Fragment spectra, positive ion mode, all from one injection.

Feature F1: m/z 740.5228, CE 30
86.096 32 | 184.073 1000 (C5H15NO4P+) | 185.077 204 | 186.078 52 | 599.503 52 (C39H67O4+)
The ion is C41H75NO8P+. Class: Glycerophospholipids. (p = 1.00). RT 10.7 min.

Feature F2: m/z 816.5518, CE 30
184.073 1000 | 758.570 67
The ion is C45H80NNaO8P+. This ion alone may not settle the call. (p = 0.97). RT 10.9 min.

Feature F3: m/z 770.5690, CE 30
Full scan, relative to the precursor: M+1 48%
86.096 25 | 184.073 1000 (C5H15NO4P+)
C43H81NO8P+; most likely C43H80NO8P as [M+H]+. No structure assigned. Class: Glycerophospholipids. (p = 0.98). RT 10.5 min.

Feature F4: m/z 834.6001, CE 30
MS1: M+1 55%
184.073 1000 (C5H15NO4P+)
Lipid PC 40:6 (C48H84NO8P, [M+H]+); chains and positions are not fixed. (p = 0.98). RT 10.9 min.

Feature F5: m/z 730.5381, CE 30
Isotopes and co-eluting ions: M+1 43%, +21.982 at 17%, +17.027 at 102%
81.070 100 (C6H9+) | 95.085 121 (C7H11+) | 97.101 31 | 109.101 74 (C8H13+) | 123.116 39 | 137.133 48 (C10H17+) | 170.057 281 (C4H13NO4P+) | 184.074 120 (C5H15NO4P+) | 263.237 45 (C18H31O+) | 561.487 1000 (C36H65O4+)
561.597 51 (C39H77O+) | 562.491 121 | 578.194 29 | 601.521 65
C40H77NO8P+; most likely C40H76NO8P as [M+H]+. No structure assigned. (p = 0.99). RT 10.1 min.
Structure candidates for C40H76NO8P [M+H]+, most likely first: PE-NMe2(18:2(9Z,12Z)/15:0), CCCCCC=CCC=CCCCCCCCC(=O)OCC(COP(=O)(O)OCCN(C)C)OC(=O)CCCCCCCCCCCCCC 0.29; PE-NMe2(15:0/18:2(9Z,12Z)), CCCCCC=CCC=CCCCCCCCC(=O)OC(COC(=O)CCCCCCCCCCCCCC)COP(=O)(O)OCCN(C)C 0.27; other 0.44

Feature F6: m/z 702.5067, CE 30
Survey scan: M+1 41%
76.021 23 | 81.070 82 (C6H9+) | 83.086 52 (C6H11+) | 89.060 52 | 95.086 108 (C7H11+) | 97.101 31 | 109.101 74 (C8H13+) | 111.117 32 | 121.100 25 | 123.117 41 (C9H15+)
133.087 36 | 137.132 49 (C10H17+) | 190.999 22 | 263.237 41 (C18H31O+) | 561.488 1000 (C36H65O4+) | 562.490 145
phosphatidylethanolamine; PE 33:2; C38H72NO8P; [M+H]+. RT 10.4 min.

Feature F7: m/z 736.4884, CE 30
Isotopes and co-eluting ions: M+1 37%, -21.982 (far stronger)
86.911 60 | 120.966 222 | 164.008 511 (C2H8NNaO4P+) | 175.913 66 | 184.073 1000 | 185.077 254 | 186.078 229 | 348.182 69 | 485.123 75 | 497.247 65
562.320 65 | 573.491 122 | 595.470 493 | 596.475 91 | 693.450 209
The ion is C39H72NNaO8P+. (p = 0.96). RT 10.7 min.

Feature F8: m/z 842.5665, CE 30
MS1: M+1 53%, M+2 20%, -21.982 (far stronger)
146.982 491 (C2H5NaO4P+) | 353.304 68 (C22H41O3+) | 487.223 31 | 637.519 92 (C42H69O4+) | 659.500 1000 | 660.504 97 | 783.493 302 (C44H73NaO8P+) | 784.496 25 | 842.567 167 (C47H82NNaO8P+ (precursor))
C47H82NNaO8P+; most likely C47H82NO8P as [M+Na]+. No structure assigned. (p = 0.97). RT 11.0 min.

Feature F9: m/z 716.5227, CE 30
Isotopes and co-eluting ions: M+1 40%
81.070 67 (C6H9+) | 83.085 55 (C6H11+) | 95.085 92 (C7H11+) | 97.101 59 (C7H13+) | 109.101 53 (C8H13+) | 111.117 29 | 121.101 61 (C9H13+) | 123.117 40 | 135.117 59 (C10H15+) | 137.132 26
149.132 32 | 237.221 56 (C16H29O+) | 265.253 52 (C18H33O+) | 280.263 31 | 311.259 24 | 575.503 1000 (C37H67O4+) | 576.507 128
Level 3: PE 34:2 | C39H74NO8P | [M+H]+. RT 11.6 min.

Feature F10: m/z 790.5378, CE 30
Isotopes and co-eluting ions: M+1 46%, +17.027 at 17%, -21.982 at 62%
91.054 70 (C7H7+) | 93.070 77 (C7H9+) | 95.086 125 (C7H11+) | 105.070 60 (C8H9+) | 109.101 82 (C8H13+) | 117.070 42 (C9H9+) | 121.101 120 (C9H13+) | 123.117 45 (C9H15+) | 131.086 54 (C10H11+) | 184.073 1000 (C5H15NO4P+)
201.164 50 (C15H21+) | 291.269 66 | 328.264 44 | 365.306 268 (C26H39N+•) | 502.330 58 (C26H49NO6P+) | 649.519 543 (C43H69O4+) | 650.521 65 | 732.559 43
The ion is C45H77NO8P+. Class: Glycerophospholipids. (p = 0.99). RT 10.6 min.

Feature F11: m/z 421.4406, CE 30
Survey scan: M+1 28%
71.085 426 (C5H11+) | 81.070 752 (C6H9+) | 83.086 379 (C6H11+) | 87.897 406 | 95.085 1000 (C7H11+) | 97.101 721 (C7H13+) | 109.101 651 (C8H13+) | 116.099 354 | 151.148 459 (C11H19+)
The ion is C29H57O+. (p = 0.91). RT 10.5 min.
Structure candidates for C29H56O [M+H]+, most likely first: nonacosa-20,23-dien-11-ol, CCCCCC=CCC=CCCCCCCCCC(O)CCCCCCCCCC 0.20; nonacosa-20,23-dien-10-ol, CCCCCC=CCC=CCCCCCCCCCC(O)CCCCCCCCC 0.15; cyclononacosanone, O=C1CCCCCCCCCCCCCCCCCCCCCCCCCCCC1 0.04; other 0.61

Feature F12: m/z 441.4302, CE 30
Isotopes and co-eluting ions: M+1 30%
57.070 657 (C4H9+) | 69.070 493 (C5H9+) | 71.086 520 (C5H11+) | 81.052 143 | 83.086 746 (C6H11+) | 85.101 333 (C6H13+) | 97.101 1000 (C7H13+) | 111.117 590 (C8H15+) | 125.133 258 (C9H17+) | 139.148 164 (C10H19+)
145.830 151 | 170.055 141 | 251.211 164 | 337.023 158 | 344.743 135
The ion is C28H57O3+. (p = 0.97). RT 10.5 min.

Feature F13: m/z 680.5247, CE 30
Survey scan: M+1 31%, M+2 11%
79.054 189 (C6H7+) | 81.070 233 (C6H9+) | 91.054 203 (C7H7+) | 93.070 291 (C7H9+) | 95.085 296 (C7H11+) | 105.069 144 (C8H9+) | 107.086 156 (C8H11+) | 119.085 274 (C9H11+) | 121.101 229 (C9H13+) | 131.086 278 (C10H11+)
133.102 213 (C10H13+) | 135.117 157 (C10H15+) | 145.101 156 (C11H13+) | 159.117 199 (C12H15+) | 161.134 193 | 201.163 235 (C15H21+) | 267.212 121 | 361.274 1000 (C23H37O3+)
Best ion formula, uncertain: C43H70NO5+. RT 11.4 min.

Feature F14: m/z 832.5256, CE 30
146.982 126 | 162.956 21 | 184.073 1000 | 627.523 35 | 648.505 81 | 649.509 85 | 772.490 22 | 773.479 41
Best ion formula, uncertain: C45H80KNO8P+. RT 10.2 min.

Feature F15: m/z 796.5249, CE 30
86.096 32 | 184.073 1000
Lipid PC 34:2 (C42H80NO8P, [M+K]+); chains and positions are not fixed. This ion alone may not settle the call. (p = 0.91). RT 11.6 min.

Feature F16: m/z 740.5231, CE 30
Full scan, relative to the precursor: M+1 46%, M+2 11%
81.070 98 (C6H9+) | 85.101 50 (C6H13+) | 91.054 89 (C7H7+) | 93.070 45 (C7H9+) | 95.085 121 (C7H11+) | 97.101 46 (C7H13+) | 105.070 61 (C8H9+) | 109.101 70 (C8H13+) | 119.085 83 (C9H11+) | 123.117 45 (C9H15+)
133.101 69 (C10H13+) | 161.133 54 (C12H17+) | 203.179 74 (C15H23+) | 239.237 55 (C16H31O+) | 313.274 480 (C19H37O3+) | 341.305 82 (C21H41O3+) | 599.503 1000 (C39H67O4+) | 600.506 131
Level 3: PE 36:4 | C41H74NO8P | [M+H]+. RT 11.6 min.

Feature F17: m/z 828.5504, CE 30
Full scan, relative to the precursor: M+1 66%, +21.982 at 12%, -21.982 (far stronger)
181.035 270 | 184.073 874 (C5H15NO4P+) | 352.288 248 | 397.236 296 (C25H33O4+) | 399.919 290 | 405.830 272 | 536.062 261 | 582.840 279 | 828.555 1000 (C48H79NO8P+ (precursor))
[M+H]+ of PC 40:9, C48H78NO8P (rule-based lipid annotation). RT 11.5 min.

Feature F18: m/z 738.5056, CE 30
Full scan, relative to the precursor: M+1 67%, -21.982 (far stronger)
120.966 432 | 162.865 210 | 164.009 1000 (C2H8NNaO4P+) | 184.073 538 | 309.905 244 | 337.901 182 | 350.018 213 | 575.500 307 (C35H68NaO4+) | 597.488 692
The ion is C39H74NNaO8P+. Class: Glycerophospholipids. (p = 0.95). RT 11.5 min.

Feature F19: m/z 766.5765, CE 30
81.070 73 (C6H9+) | 93.070 54 (C7H9+) | 95.085 60 (C7H11+) | 112.085 58 | 123.117 58 (C9H15+) | 125.002 49 | 184.073 1000 (C5H15NO4P+) | 263.237 76 (C18H31O+) | 337.340 46 | 625.517 540
626.523 83
The ion is C44H81NO7P+. (p = 0.99). RT 10.9 min.

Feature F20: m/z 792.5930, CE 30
86.096 80 (C5H12N+) | 125.000 22 | 146.981 120 | 184.073 1000 (C5H15NO4P+) | 587.507 29 | 603.531 49 | 609.486 119 | 733.480 61
Lipid PC O-38:6 (C46H82NO7P, [M+H]+); chains and positions are not fixed. (p = 0.91). RT 10.8 min.

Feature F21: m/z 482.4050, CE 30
89.060 844 | 133.086 1000 | 244.899 279 | 283.175 516 (C12H27O7+) | 382.404 338 | 465.895 268
C25H56NO7+; most likely C25H52O7 as [M+NH4]+. No structure assigned. (p = 0.96). RT 11.2 min.
Structure candidates for C25H52O7 [M+NH4]+, most likely first: CCCCCCCCCCCCCOCCOCCOCCOCCOCCOCCO 0.30; CCCCCCCCCCCC(C)OCCOCCOCCOCCOCCOCCO (in silico) 0.04; CC(C)CCCCCCCCCCOCCOCCOCCOCCOCCOCCO 0.03; other 0.63

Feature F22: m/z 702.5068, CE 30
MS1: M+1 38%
79.054 24 | 81.070 68 (C6H9+) | 83.085 36 | 89.060 67 | 95.085 85 (C7H11+) | 97.101 32 | 109.101 58 (C8H13+) | 121.101 43 (C9H13+) | 123.117 51 (C9H15+) | 133.087 22
135.117 28 | 163.821 25 | 213.971 23 | 217.200 21 | 394.898 24 | 561.487 1000 (C36H65O4+) | 562.493 159
PE 33:2, C38H72NO8P, [M+H]+; phosphatidylethanolamine by its class-specific fragments. RT 10.8 min.

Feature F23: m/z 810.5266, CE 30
86.096 41 (C5H12N+) | 124.999 29 | 184.073 1000 (C5H15NO4P+) | 185.077 194 | 186.077 60
The ion is C44H77NO10P+. (p = 1.00). RT 10.6 min.
Structure candidates, most likely first: CCCCCCCCCCCCCCCC(=O)OCC(COP(=O)([O-])OCC[N+](C)(C)C)OC(=O)CCCC=CCC1C=CC(=O)C1=CC1OC1CCCCC as [M+H]+ 0.10; CCCCCC(=O)C=CC=CCCCCCCCC(=O)OCC(COP(=O)(O)OCC[N+](C)(C)C)OC(=O)CCCCCCCCc1oc(CCC)c(C)c1C as [M+H]+ 0.09; CCC=CCC(O)C=CC=CCCCCCCCC(=O)OC(COC(=O)CCCCCCCCc1oc(CCC)c(C)c1C)COP(=O)(O)OCC[N+](C)(C)C as [M+H]+ 0.07; CCC=CCC=CC=CC(O)CCCCCCCC(=O)OC(COC(=O)CCCCCCCCc1oc(CCC)c(C)c1C)COP(=O)(O)OCC[N+](C)(C)C as [M+H]+ 0.07; CCCCCC=CC=CC(=O)CCCCCCCC(=O)OCC(COP(=O)(O)OCC[N+](C)(C)C)OC(=O)CCCCCCCCc1oc(CCC)c(C)c1C as [M+H]+ 0.07; other 0.60

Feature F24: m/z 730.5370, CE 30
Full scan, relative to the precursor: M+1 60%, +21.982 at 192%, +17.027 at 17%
77.931 60 | 81.070 114 (C6H9+) | 95.085 129 (C7H11+) | 97.101 73 (C7H13+) | 112.881 59 | 170.058 296 (C4H13NO4P+) | 184.073 167 (C5H15NO4P+) | 561.486 1000 (C36H65O4+) | 562.491 140
C40H77NO8P+; most likely C40H76NO8P as [M+H]+. No structure assigned. (p = 0.99). RT 10.5 min.
Structure candidates for C40H76NO8P [M+H]+, most likely first: PE-NMe2(18:2(9Z,12Z)/15:0), CCCCCC=CCC=CCCCCCCCC(=O)OCC(COP(=O)(O)OCCN(C)C)OC(=O)CCCCCCCCCCCCCC 0.29; PE-NMe2(15:0/18:2(9Z,12Z)), CCCCCC=CCC=CCCCCCCCC(=O)OC(COC(=O)CCCCCCCCCCCCCC)COP(=O)(O)OCCN(C)C 0.27; other 0.44

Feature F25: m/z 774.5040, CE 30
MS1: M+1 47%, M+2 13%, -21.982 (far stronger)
120.966 287 | 164.008 605 (C2H8NNaO4P+) | 184.073 232 | 185.077 56 | 186.077 46 | 275.170 43 | 327.290 96 (C20H39O3+) | 461.198 61 | 611.504 165 (C40H67O4+) | 633.484 1000
634.493 121 (C36H70NNaO4P+) | 635.364 41 | 731.462 222 (C40H69NaO8P+) | 774.504 111 (C42H74NNaO8P+ (precursor))
The ion is C42H74NNaO8P+. Class: Glycerophospholipids. (p = 0.95). RT 10.9 min.

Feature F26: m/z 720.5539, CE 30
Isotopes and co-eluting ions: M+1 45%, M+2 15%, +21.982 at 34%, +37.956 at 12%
86.096 24 | 184.073 1000 (C5H15NO4P+)
Level 3: PC 31:0 | C39H78NO8P | [M+H]+. RT 10.9 min.

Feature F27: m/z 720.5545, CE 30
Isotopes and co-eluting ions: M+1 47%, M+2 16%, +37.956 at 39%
146.981 34 | 184.073 1000 (C5H15NO4P+)
Lipid PC 31:0 (C39H78NO8P, [M+H]+); chains and positions are not fixed. (p = 0.91). RT 11.7 min.

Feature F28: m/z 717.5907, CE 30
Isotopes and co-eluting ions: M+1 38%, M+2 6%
86.096 25 | 184.073 1000 (C5H15NO4P+) | 185.077 22
C40H82N2O6P+; most likely C40H81N2O6P as [M+H]+. No structure assigned. Class: Sphingolipids. (p = 0.94). RT 11.3 min.

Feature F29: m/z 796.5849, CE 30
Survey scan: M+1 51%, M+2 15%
86.096 32 | 184.073 1000 (C5H15NO4P+)
Best ion formula, uncertain: C45H83NO8P+. RT 11.3 min.

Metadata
Instrument: Thermo Orbitrap ID-X Tribrid
Study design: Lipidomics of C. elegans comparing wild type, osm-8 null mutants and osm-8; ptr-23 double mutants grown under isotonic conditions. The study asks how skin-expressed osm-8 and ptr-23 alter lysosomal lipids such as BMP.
Run type: pooled QC
Method: positive mode lipidomics, C18
Sample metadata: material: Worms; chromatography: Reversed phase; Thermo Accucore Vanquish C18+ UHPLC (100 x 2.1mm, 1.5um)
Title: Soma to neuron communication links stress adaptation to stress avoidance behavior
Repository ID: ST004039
